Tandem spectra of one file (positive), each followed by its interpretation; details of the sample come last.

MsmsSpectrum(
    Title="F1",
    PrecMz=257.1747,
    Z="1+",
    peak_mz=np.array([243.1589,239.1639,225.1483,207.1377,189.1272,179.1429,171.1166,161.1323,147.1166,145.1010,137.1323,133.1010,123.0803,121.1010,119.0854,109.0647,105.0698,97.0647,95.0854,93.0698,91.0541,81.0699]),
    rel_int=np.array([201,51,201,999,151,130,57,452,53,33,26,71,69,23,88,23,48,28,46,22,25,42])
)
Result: The ion is C14H25O4+. Observed at 9.2 min.
Peak formulas, by exact mass: 81.0699 C6H9+; 95.0854 C7H11+; 105.0698 C8H9+; 119.0854 C9H11+; 123.0803 C8H11O+; 133.1010 C10H13+; 147.1166 C11H15+; 161.1323 C12H17+ (loss of C2H8O4); 171.1166 C13H15+ (loss of CH10O4); 179.1429 C12H19O+ (loss of C2H6O3); 189.1272 C13H17O+ (loss of CH8O3); 207.1377 C13H19O2+ (loss of CH6O2); 225.1483 C13H21O3+ (loss of CH4O); 239.1639 C14H23O3+ (loss of H2O); 243.1589 C13H23O4+ (loss of CH2)

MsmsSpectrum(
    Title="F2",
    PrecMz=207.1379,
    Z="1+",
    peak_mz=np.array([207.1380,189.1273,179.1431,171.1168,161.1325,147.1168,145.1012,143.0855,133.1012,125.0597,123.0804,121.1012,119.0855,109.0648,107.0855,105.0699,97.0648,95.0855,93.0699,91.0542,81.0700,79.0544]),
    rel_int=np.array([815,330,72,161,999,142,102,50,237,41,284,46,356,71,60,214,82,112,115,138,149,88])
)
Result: The ion is C13H19O2+. Co-elutes with F1, which gives this ion as a fragment: possibly formed in the source. Observed at 9.2 min.
Peak formulas, by exact mass: 79.0544 C6H7+; 81.0700 C6H9+; 91.0542 C7H7+; 93.0699 C7H9+; 95.0855 C7H11+; 97.0648 C6H9O+; 105.0699 C8H9+; 107.0855 C8H11+; 109.0648 C7H9O+ (loss of C6H10O); 119.0855 C9H11+ (loss of C4H8O2); 121.1012 C9H13+ (loss of C4H6O2); 123.0804 C8H11O+ (loss of C5H8O); 125.0597 C7H9O2+ (loss of C6H10); 133.1012 C10H13+ (loss of C3H6O2); 143.0855 C11H11+ (loss of C2H8O2); 145.1012 C11H13+ (loss of C2H6O2); 147.1168 C11H15+ (loss of C2H4O2); 161.1325 C12H17+ (loss of CH2O2); 171.1168 C13H15+ (loss of 2 H2O); 179.1431 C12H19O+ (loss of CO); 189.1273 C13H17O+ (loss of H2O); 207.1380 C13H19O2+ (precursor)

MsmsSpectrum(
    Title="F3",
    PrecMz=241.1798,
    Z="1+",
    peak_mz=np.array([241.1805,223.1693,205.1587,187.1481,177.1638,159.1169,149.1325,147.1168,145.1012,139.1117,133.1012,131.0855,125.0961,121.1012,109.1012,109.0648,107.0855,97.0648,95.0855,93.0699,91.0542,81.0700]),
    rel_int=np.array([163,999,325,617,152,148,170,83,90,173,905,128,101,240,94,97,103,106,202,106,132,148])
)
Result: Level 3: related to FA 18:2;O, with -C4H8 (-56.0626 Da). Ion C14H25O3+, neutral C14H24O3. The formula is firmer than the structure. Observed at 9.2 min.
Peak formulas, by exact mass: 81.0700 C6H9+; 91.0542 C7H7+; 93.0699 C7H9+; 95.0855 C7H11+; 97.0648 C6H9O+; 107.0855 C8H11+; 109.0648 C7H9O+; 109.1012 C8H13+; 121.1012 C9H13+; 125.0961 C8H13O+; 131.0855 C10H11+; 139.1117 C9H15O+; 145.1012 C11H13+ (loss of C3H12O3); 147.1168 C11H15+ (loss of C3H10O3); 149.1325 C11H17+ (loss of C3H8O3); 159.1169 C12H15+ (loss of C2H10O3); 177.1638 C13H21+ (loss of CH2O2 + H2O); 187.1481 C14H19+ (loss of 3 H2O); 205.1587 C14H21O+ (loss of 2 H2O); 223.1693 C14H23O2+ (loss of H2O); 241.1805 C14H25O3+ (precursor)

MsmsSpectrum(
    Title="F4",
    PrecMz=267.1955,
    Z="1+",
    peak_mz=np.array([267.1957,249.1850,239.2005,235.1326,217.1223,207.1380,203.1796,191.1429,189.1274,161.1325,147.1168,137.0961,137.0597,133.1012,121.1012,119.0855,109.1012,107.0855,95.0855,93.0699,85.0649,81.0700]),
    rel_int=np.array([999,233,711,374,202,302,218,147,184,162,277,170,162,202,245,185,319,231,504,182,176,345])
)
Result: The ion is C16H27O3+. Observed at 9.2 min.
Peak formulas, by exact mass: 81.0700 C6H9+; 85.0649 C5H9O+; 93.0699 C7H9+; 95.0855 C7H11+; 107.0855 C8H11+; 109.1012 C8H13+; 119.0855 C9H11+; 121.1012 C9H13+; 133.1012 C10H13+; 137.0597 C8H9O2+; 137.0961 C9H13O+; 147.1168 C11H15+; 161.1325 C12H17+; 189.1274 C13H17O+ (loss of C3H10O2); 191.1429 C13H19O+ (loss of C3H8O2); 203.1796 C15H23+ (loss of CH2O2 + H2O); 207.1380 C13H19O2+ (loss of C3H8O); 239.2005 C15H27O2+ (loss of CO); 249.1850 C16H25O2+ (loss of H2O); 267.1957 C16H27O3+ (precursor)

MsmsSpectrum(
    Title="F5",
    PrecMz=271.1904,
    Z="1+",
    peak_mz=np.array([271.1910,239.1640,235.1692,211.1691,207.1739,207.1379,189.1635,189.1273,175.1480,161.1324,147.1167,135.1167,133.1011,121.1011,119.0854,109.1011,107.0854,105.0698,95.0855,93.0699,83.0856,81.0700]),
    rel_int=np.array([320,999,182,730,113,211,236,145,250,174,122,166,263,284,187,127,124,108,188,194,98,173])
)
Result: The ion is C15H27O4+. Observed at 9.2 min.
Peak formulas, by exact mass: 81.0700 C6H9+; 83.0856 C6H11+; 93.0699 C7H9+; 95.0855 C7H11+; 105.0698 C8H9+; 107.0854 C8H11+; 109.1011 C8H13+; 119.0854 C9H11+; 121.1011 C9H13+; 133.1011 C10H13+; 135.1167 C10H15+; 147.1167 C11H15+; 161.1324 C12H17+; 175.1480 C13H19+ (loss of C2H8O4); 189.1273 C13H17O+ (loss of C2H10O3); 189.1635 C14H21+ (loss of CH6O4); 207.1379 C13H19O2+ (loss of C2H8O2); 207.1739 C14H23O+ (loss of CH2O2 + H2O); 211.1691 C13H23O2+ (loss of C2H4O2); 235.1692 C15H23O2+ (loss of 2 H2O); 239.1640 C14H23O3+ (loss of CH4O); 271.1910 C15H27O4+ (precursor)

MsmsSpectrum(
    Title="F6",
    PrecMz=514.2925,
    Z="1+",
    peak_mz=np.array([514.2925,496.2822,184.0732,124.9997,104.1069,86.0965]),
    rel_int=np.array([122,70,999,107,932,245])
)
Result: [M+H]+ of LPC 18:5, C26H44NO7P (rule-based lipid annotation). Observed at 9.2 min.
Peak formulas, by exact mass: 86.0965 C5H12N+; 104.1069 C5H14NO+; 124.9997 C2H6O4P+; 184.0732 C5H15NO4P+; 496.2822 C26H43NO6P+ (loss of H2O); 514.2925 C26H45NO7P+ (precursor)

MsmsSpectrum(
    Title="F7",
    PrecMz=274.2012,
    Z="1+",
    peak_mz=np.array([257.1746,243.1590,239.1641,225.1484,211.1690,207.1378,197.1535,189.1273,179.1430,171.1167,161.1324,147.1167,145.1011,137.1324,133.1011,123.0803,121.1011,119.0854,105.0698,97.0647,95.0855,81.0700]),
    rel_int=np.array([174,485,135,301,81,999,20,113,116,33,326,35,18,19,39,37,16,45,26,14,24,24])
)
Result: The ion is C14H28NO4+. Observed at 9.2 min.
Peak formulas, by exact mass: 119.0854 C9H11+; 161.1324 C12H17+; 179.1430 C12H19O+ (loss of C2H9NO3); 189.1273 C13H17O+ (loss of CH11NO3); 207.1378 C13H19O2+ (loss of CH9NO2); 211.1690 C13H23O2+ (loss of CH5NO2); 225.1484 C13H21O3+ (loss of CH7NO); 239.1641 C14H23O3+ (loss of H2O + NH3); 243.1590 C13H23O4+ (loss of CH5N); 257.1746 C14H25O4+ (loss of NH3)

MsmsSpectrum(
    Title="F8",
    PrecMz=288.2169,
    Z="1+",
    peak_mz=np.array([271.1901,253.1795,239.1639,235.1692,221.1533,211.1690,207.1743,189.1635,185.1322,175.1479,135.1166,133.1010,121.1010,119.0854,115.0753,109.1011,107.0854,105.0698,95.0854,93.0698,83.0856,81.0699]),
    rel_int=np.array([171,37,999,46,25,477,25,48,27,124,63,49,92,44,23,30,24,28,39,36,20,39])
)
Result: The ion is C15H30NO4+. Observed at 9.2 min.
Peak formulas, by exact mass: 119.0854 C9H11+; 121.1010 C9H13+; 133.1010 C10H13+; 135.1166 C10H15+; 175.1479 C13H19+; 189.1635 C14H21+ (loss of CH9NO4); 211.1690 C13H23O2+ (loss of C2H7NO2); 235.1692 C15H23O2+ (loss of 2 H2O + NH3); 239.1639 C14H23O3+ (loss of CH7NO); 271.1901 C15H27O4+ (loss of NH3)

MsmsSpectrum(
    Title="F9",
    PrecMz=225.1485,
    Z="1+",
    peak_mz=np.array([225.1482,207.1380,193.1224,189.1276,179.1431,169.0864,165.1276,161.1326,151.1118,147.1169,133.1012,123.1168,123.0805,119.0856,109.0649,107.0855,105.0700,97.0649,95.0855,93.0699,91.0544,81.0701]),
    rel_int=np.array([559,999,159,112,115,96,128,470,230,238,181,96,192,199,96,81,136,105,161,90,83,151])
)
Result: The ion is C13H21O3+. Observed at 9.2 min.
Peak formulas, by exact mass: 81.0701 C6H9+; 91.0544 C7H7+; 93.0699 C7H9+; 95.0855 C7H11+; 97.0649 C6H9O+; 105.0700 C8H9+; 107.0855 C8H11+; 109.0649 C7H9O+; 119.0856 C9H11+; 123.0805 C8H11O+; 123.1168 C9H15+; 133.1012 C10H13+ (loss of C3H8O3); 147.1169 C11H15+ (loss of C2H6O3); 151.1118 C10H15O+ (loss of C3H6O2); 161.1326 C12H17+ (loss of CH2O2 + H2O); 165.1276 C11H17O+ (loss of C2H4O2); 169.0864 C9H13O3+ (loss of C4H8); 179.1431 C12H19O+ (loss of CH2O2); 189.1276 C13H17O+ (loss of 2 H2O); 193.1224 C12H17O2+ (loss of CH4O); 207.1380 C13H19O2+ (loss of H2O); 225.1482 C13H21O3+ (precursor)

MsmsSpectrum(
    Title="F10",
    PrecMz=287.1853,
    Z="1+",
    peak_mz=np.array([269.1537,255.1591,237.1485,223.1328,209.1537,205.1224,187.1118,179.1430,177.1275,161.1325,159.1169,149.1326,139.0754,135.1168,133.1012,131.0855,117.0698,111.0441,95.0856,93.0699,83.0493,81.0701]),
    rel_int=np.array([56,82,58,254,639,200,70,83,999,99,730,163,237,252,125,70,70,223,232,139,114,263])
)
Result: Ion C15H27O5+, likely [M+H]+ of C15H26O5; structure open. Observed at 9.2 min.
Peak formulas, by exact mass: 81.0701 C6H9+; 83.0493 C5H7O+; 93.0699 C7H9+; 95.0856 C7H11+; 111.0441 C6H7O2+; 117.0698 C9H9+; 131.0855 C10H11+; 133.1012 C10H13+; 135.1168 C10H15+; 139.0754 C8H11O2+; 149.1326 C11H17+; 159.1169 C12H15+; 161.1325 C12H17+; 177.1275 C12H17O+; 179.1430 C12H19O+; 187.1118 C13H15O+; 205.1224 C13H17O2+ (loss of C2H10O3); 209.1537 C13H21O2+ (loss of C2H6O3); 223.1328 C13H19O3+ (loss of C2H8O2); 237.1485 C14H21O3+ (loss of CH6O2); 255.1591 C14H23O4+ (loss of CH4O)

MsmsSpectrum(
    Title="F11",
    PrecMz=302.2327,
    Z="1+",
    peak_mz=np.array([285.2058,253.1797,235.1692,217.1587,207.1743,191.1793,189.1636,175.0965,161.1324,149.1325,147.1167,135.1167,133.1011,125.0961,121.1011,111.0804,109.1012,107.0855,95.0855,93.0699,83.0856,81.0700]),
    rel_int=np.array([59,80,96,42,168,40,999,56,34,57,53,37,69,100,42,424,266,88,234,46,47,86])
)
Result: The ion is C16H32NO4+. Observed at 9.2 min.
Peak formulas, by exact mass: 81.0700 C6H9+; 83.0856 C6H11+; 93.0699 C7H9+; 95.0855 C7H11+; 107.0855 C8H11+; 109.1012 C8H13+; 111.0804 C7H11O+; 121.1011 C9H13+; 125.0961 C8H13O+; 133.1011 C10H13+; 147.1167 C11H15+; 149.1325 C11H17+; 175.0965 C8H15O4+; 189.1636 C14H21+; 191.1793 C14H23+; 207.1743 C14H23O+ (loss of C2H9NO3); 217.1587 C15H21O+ (loss of CH11NO3); 235.1692 C15H23O2+ (loss of CH9NO2); 253.1797 C15H25O3+ (loss of CH7NO); 285.2058 C16H29O4+ (loss of NH3)

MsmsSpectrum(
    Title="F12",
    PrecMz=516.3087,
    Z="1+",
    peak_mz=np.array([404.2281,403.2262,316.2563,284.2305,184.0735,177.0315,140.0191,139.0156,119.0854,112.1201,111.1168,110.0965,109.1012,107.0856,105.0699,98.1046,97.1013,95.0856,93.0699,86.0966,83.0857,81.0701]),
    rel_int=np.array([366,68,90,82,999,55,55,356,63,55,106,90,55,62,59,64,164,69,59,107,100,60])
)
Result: Lipid: LPC 18:4 (C26H46NO7P, [M+H]+). Observed at 9.2 min.
Peak formulas, by exact mass: 81.0701 C6H9+; 83.0857 C6H11+; 86.0966 C5H12N+; 93.0699 C7H9+; 95.0856 C7H11+; 97.1013 C7H13+; 105.0699 C8H9+; 107.0856 C8H11+; 109.1012 C8H13+; 110.0965 C7H12N+; 111.1168 C8H15+; 119.0854 C9H11+; 139.0156 C3H8O4P+; 177.0315 C6H10O4P+; 184.0735 C5H15NO4P+

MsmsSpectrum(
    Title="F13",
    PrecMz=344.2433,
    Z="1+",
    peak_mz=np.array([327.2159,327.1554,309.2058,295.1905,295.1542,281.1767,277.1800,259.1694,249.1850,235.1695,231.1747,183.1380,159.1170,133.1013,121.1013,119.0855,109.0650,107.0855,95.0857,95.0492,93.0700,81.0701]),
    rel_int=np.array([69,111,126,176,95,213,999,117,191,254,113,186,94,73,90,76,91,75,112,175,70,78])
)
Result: Ion C18H34NO5+, likely [M+NH4]+ of C18H30O5; structure open. Observed at 9.3 min.
Peak formulas, by exact mass: 81.0701 C6H9+; 93.0700 C7H9+; 95.0492 C6H7O+; 95.0857 C7H11+; 107.0855 C8H11+; 109.0650 C7H9O+; 119.0855 C9H11+; 121.1013 C9H13+; 133.1013 C10H13+; 159.1170 C12H15+; 183.1380 C11H19O2+; 231.1747 C16H23O+; 235.1695 C15H23O2+; 249.1850 C16H25O2+ (loss of C2H9NO3); 259.1694 C17H23O2+ (loss of CH11NO3); 277.1800 C17H25O3+ (loss of CH9NO2); 295.1905 C17H27O4+ (loss of CH7NO); 309.2058 C18H29O4+ (loss of H2O + NH3); 327.2159 C18H31O5+ (loss of NH3)

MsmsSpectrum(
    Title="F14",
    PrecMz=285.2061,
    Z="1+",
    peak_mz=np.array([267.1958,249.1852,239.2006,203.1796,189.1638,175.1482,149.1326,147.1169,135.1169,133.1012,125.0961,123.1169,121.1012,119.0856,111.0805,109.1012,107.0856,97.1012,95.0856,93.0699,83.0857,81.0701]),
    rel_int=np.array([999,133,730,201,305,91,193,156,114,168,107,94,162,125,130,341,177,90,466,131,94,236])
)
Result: The ion is C16H29O4+. Observed at 9.3 min.
Peak formulas, by exact mass: 81.0701 C6H9+; 83.0857 C6H11+; 93.0699 C7H9+; 95.0856 C7H11+; 97.1012 C7H13+; 107.0856 C8H11+; 109.1012 C8H13+; 111.0805 C7H11O+; 119.0856 C9H11+; 121.1012 C9H13+; 123.1169 C9H15+; 125.0961 C8H13O+; 133.1012 C10H13+; 135.1169 C10H15+; 147.1169 C11H15+; 149.1326 C11H17+; 175.1482 C13H19+; 189.1638 C14H21+ (loss of C2H8O4); 203.1796 C15H23+ (loss of CH6O4); 239.2006 C15H27O2+ (loss of CH2O2); 249.1852 C16H25O2+ (loss of 2 H2O); 267.1958 C16H27O3+ (loss of H2O)

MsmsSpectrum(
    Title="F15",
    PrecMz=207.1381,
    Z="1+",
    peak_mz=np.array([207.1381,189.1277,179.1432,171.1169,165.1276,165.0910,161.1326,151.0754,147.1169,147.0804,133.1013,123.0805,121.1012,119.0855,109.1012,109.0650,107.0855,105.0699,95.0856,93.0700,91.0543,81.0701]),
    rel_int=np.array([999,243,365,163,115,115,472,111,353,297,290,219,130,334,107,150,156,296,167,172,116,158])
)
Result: The ion is C13H19O2+. Observed at 9.3 min.
Peak formulas, by exact mass: 81.0701 C6H9+; 91.0543 C7H7+; 93.0700 C7H9+; 95.0856 C7H11+; 105.0699 C8H9+; 107.0855 C8H11+; 109.0650 C7H9O+ (loss of C6H10O); 109.1012 C8H13+ (loss of C5H6O2); 119.0855 C9H11+ (loss of C4H8O2); 121.1012 C9H13+ (loss of C4H6O2); 123.0805 C8H11O+ (loss of C5H8O); 133.1013 C10H13+ (loss of C3H6O2); 147.0804 C10H11O+ (loss of C3H8O); 147.1169 C11H15+ (loss of C2H4O2); 151.0754 C9H11O2+ (loss of C4H8); 161.1326 C12H17+ (loss of CH2O2); 165.0910 C10H13O2+ (loss of C3H6); 165.1276 C11H17O+ (loss of C2H2O); 171.1169 C13H15+ (loss of 2 H2O); 179.1432 C12H19O+ (loss of CO); 189.1277 C13H17O+ (loss of H2O); 207.1381 C13H19O2+ (precursor)

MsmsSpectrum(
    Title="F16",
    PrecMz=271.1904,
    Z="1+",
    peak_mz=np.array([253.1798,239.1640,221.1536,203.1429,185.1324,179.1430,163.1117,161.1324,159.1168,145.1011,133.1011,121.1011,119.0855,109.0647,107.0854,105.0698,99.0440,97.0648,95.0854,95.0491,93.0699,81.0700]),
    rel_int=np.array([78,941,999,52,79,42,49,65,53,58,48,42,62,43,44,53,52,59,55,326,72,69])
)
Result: Ion C15H27O4+, likely [M+H]+ of C15H26O4; structure open. Observed at 9.3 min.
Peak formulas, by exact mass: 81.0700 C6H9+; 93.0699 C7H9+; 95.0491 C6H7O+; 95.0854 C7H11+; 97.0648 C6H9O+; 99.0440 C5H7O2+; 105.0698 C8H9+; 107.0854 C8H11+; 109.0647 C7H9O+; 119.0855 C9H11+; 121.1011 C9H13+; 133.1011 C10H13+; 145.1011 C11H13+; 159.1168 C12H15+; 161.1324 C12H17+; 179.1430 C12H19O+ (loss of C3H8O3); 185.1324 C14H17+ (loss of CH10O4); 203.1429 C14H19O+ (loss of CH8O3); 221.1536 C14H21O2+ (loss of CH6O2); 239.1640 C14H23O3+ (loss of CH4O); 253.1798 C15H25O3+ (loss of H2O)

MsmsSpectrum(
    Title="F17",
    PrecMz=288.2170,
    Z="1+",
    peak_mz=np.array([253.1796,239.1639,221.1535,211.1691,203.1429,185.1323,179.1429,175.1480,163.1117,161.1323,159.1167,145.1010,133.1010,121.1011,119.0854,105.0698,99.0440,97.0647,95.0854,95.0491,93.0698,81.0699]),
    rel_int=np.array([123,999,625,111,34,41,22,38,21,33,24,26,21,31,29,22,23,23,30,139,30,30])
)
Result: The ion is C15H30NO4+. Observed at 9.3 min.
Peak formulas, by exact mass: 95.0491 C6H7O+; 185.1323 C14H17+; 211.1691 C13H23O2+ (loss of C2H7NO2); 221.1535 C14H21O2+ (loss of CH9NO2); 239.1639 C14H23O3+ (loss of CH7NO); 253.1796 C15H25O3+ (loss of H2O + NH3)

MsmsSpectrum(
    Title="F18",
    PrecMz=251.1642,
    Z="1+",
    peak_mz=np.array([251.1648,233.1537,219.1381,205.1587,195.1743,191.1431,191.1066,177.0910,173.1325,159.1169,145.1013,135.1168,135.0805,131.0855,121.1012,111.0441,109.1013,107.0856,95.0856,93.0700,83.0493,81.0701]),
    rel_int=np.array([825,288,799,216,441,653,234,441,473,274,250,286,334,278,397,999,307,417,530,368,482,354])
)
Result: The ion is C15H23O3+. Observed at 9.3 min.
Peak formulas, by exact mass: 81.0701 C6H9+; 83.0493 C5H7O+; 93.0700 C7H9+; 95.0856 C7H11+; 107.0856 C8H11+; 109.1013 C8H13+; 111.0441 C6H7O2+; 121.1012 C9H13+; 131.0855 C10H11+; 135.0805 C9H11O+; 135.1168 C10H15+; 145.1013 C11H13+; 159.1169 C12H15+ (loss of C3H8O3); 173.1325 C13H17+ (loss of C2H6O3); 177.0910 C11H13O2+ (loss of C4H10O); 191.1066 C12H15O2+ (loss of C3H8O); 191.1431 C13H19O+ (loss of C2H4O2); 195.1743 C13H23O+ (loss of C2O2); 205.1587 C14H21O+ (loss of CH2O2); 219.1381 C14H19O2+ (loss of CH4O); 233.1537 C15H21O2+ (loss of H2O); 251.1648 C15H23O3+ (precursor)

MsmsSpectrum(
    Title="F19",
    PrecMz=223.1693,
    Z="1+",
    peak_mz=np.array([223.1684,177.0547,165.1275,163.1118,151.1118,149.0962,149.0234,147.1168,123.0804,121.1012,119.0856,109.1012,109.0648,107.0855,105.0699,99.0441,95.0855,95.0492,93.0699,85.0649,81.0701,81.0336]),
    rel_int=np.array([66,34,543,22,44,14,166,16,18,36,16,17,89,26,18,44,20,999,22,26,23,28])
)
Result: The ion is C14H23O2+. May be an in-source fragment. Observed at 9.3 min.
Peak formulas, by exact mass: 95.0492 C6H7O+; 99.0441 C5H7O2+; 109.0648 C7H9O+; 151.1118 C10H15O+ (loss of C4H8O); 165.1275 C11H17O+ (loss of C3H6O); 223.1684 C14H23O2+ (precursor)

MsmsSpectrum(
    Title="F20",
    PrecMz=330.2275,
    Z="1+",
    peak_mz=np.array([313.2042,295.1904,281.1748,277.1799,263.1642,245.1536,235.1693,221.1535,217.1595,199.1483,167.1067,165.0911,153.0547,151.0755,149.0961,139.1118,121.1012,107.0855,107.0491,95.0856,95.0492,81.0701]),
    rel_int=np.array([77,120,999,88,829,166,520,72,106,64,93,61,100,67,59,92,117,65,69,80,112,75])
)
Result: The ion is C17H32NO5+. Observed at 9.3 min.
Peak formulas, by exact mass: 81.0701 C6H9+; 95.0492 C6H7O+; 95.0856 C7H11+; 107.0491 C7H7O+; 107.0855 C8H11+; 121.1012 C9H13+; 139.1118 C9H15O+; 149.0961 C10H13O+; 151.0755 C9H11O2+; 153.0547 C8H9O3+; 165.0911 C10H13O2+; 167.1067 C10H15O2+; 199.1483 C15H19+; 217.1595 C15H21O+; 221.1535 C14H21O2+; 235.1693 C15H23O2+ (loss of C2H9NO3); 245.1536 C16H21O2+ (loss of CH11NO3); 263.1642 C16H23O3+ (loss of CH9NO2); 277.1799 C17H25O3+ (loss of 2 H2O + NH3); 281.1748 C16H25O4+ (loss of CH7NO); 295.1904 C17H27O4+ (loss of H2O + NH3)

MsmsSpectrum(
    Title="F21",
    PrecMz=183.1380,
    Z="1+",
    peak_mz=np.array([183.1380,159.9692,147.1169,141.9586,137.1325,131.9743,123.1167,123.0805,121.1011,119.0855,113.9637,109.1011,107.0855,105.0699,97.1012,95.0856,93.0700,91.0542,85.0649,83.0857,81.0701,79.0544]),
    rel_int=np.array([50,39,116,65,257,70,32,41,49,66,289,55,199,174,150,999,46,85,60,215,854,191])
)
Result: The ion is C11H19O2+. May be an in-source fragment. Observed at 9.3 min.
Peak formulas, by exact mass: 79.0544 C6H7+; 81.0701 C6H9+; 83.0857 C6H11+; 85.0649 C5H9O+ (loss of C6H10O); 91.0542 C7H7+ (loss of C4H12O2); 93.0700 C7H9+ (loss of C4H10O2); 95.0856 C7H11+ (loss of C4H8O2); 97.1012 C7H13+ (loss of C4H6O2); 105.0699 C8H9+ (loss of C3H10O2); 107.0855 C8H11+ (loss of C3H8O2); 109.1011 C8H13+ (loss of C3H6O2); 119.0855 C9H11+ (loss of C2H8O2); 121.1011 C9H13+ (loss of C2H6O2); 123.0805 C8H11O+ (loss of C3H8O); 137.1325 C10H17+ (loss of CH2O2); 147.1169 C11H15+ (loss of 2 H2O); 183.1380 C11H19O2+ (precursor)

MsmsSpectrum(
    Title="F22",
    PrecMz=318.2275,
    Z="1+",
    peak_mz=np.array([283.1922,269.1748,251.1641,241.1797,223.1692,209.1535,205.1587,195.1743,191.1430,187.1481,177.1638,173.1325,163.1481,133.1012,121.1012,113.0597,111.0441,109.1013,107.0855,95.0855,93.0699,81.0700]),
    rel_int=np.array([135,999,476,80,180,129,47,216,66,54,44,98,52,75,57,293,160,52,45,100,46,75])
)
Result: Ion C16H32NO5+, likely [M+NH4]+ of C16H28O5; structure open. Observed at 9.3 min.
Peak formulas, by exact mass: 81.0700 C6H9+; 93.0699 C7H9+; 95.0855 C7H11+; 107.0855 C8H11+; 109.1013 C8H13+; 111.0441 C6H7O2+; 113.0597 C6H9O2+; 121.1012 C9H13+; 133.1012 C10H13+; 163.1481 C12H19+; 173.1325 C13H17+; 177.1638 C13H21+; 187.1481 C14H19+; 191.1430 C13H19O+; 195.1743 C13H23O+; 205.1587 C14H21O+; 209.1535 C13H21O2+; 223.1692 C14H23O2+ (loss of C2H9NO3); 241.1797 C14H25O3+ (loss of C2H7NO2); 251.1641 C15H23O3+ (loss of CH9NO2); 269.1748 C15H25O4+ (loss of CH7NO)

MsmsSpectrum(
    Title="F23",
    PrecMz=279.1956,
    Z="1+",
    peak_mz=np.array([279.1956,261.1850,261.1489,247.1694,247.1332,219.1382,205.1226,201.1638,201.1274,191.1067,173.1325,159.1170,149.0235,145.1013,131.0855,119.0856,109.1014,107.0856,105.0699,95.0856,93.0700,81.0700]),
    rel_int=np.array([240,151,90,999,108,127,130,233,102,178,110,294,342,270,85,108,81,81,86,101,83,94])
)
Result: The ion is C17H27O3+. Observed at 9.4 min.
Peak formulas, by exact mass: 81.0700 C6H9+; 93.0700 C7H9+; 95.0856 C7H11+; 105.0699 C8H9+; 107.0856 C8H11+; 109.1014 C8H13+; 119.0856 C9H11+; 131.0855 C10H11+; 145.1013 C11H13+; 159.1170 C12H15+; 173.1325 C13H17+; 191.1067 C12H15O2+ (loss of C5H12O); 201.1274 C14H17O+ (loss of C3H10O2); 201.1638 C15H21+ (loss of C2H6O3); 205.1226 C13H17O2+ (loss of C4H10O); 219.1382 C14H19O2+ (loss of C3H8O); 247.1694 C16H23O2+ (loss of CH4O); 261.1850 C17H25O2+ (loss of H2O); 279.1956 C17H27O3+ (precursor)

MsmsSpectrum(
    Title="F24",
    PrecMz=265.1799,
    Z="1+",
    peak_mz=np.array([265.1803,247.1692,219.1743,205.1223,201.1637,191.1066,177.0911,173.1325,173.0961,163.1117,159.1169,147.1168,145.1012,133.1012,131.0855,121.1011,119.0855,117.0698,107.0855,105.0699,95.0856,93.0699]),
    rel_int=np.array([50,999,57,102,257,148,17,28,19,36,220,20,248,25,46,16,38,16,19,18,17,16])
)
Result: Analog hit: parthenolide | C=C1C(=O)OC2C1CCC(C)=CCCC1(C)OC21 | [M+H]+ | delta +16.0313 | +CH4. That gives C16H24O3 ([M+H]+). The scaffold is a hypothesis. Observed at 9.4 min.
Peak formulas, by exact mass: 93.0699 C7H9+; 95.0856 C7H11+; 105.0699 C8H9+; 107.0855 C8H11+; 117.0698 C9H9+; 119.0855 C9H11+; 121.1011 C9H13+; 131.0855 C10H11+; 133.1012 C10H13+; 145.1012 C11H13+; 147.1168 C11H15+; 159.1169 C12H15+; 163.1117 C11H15O+; 173.1325 C13H17+ (loss of C3H8O3); 191.1066 C12H15O2+ (loss of C4H10O); 201.1637 C15H21+ (loss of CH2O2 + H2O); 205.1223 C13H17O2+ (loss of C3H8O); 219.1743 C15H23O+ (loss of CH2O2); 247.1692 C16H23O2+ (loss of H2O); 265.1803 C16H25O3+ (precursor)

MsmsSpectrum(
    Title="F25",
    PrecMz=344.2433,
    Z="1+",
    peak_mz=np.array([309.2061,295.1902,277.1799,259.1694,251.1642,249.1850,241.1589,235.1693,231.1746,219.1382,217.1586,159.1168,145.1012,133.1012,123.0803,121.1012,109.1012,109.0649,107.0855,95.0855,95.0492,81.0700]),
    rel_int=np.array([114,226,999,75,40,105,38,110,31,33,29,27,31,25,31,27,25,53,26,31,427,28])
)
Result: The ion is C18H34NO5+. Observed at 9.4 min.
Peak formulas, by exact mass: 95.0492 C6H7O+; 109.0649 C7H9O+; 235.1693 C15H23O2+; 249.1850 C16H25O2+ (loss of C2H9NO3); 251.1642 C15H23O3+ (loss of C3H11NO2); 259.1694 C17H23O2+ (loss of CH11NO3); 277.1799 C17H25O3+ (loss of CH9NO2); 295.1902 C17H27O4+ (loss of CH7NO); 309.2061 C18H29O4+ (loss of H2O + NH3)

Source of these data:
Source given for the study: Ocean Environmental Samples
Instrument: Q Exactive
Method: Q Exactive LC-MS
Data set: 220420 PlumesBlooms EnvMetabOrbi
Tags: Ocean
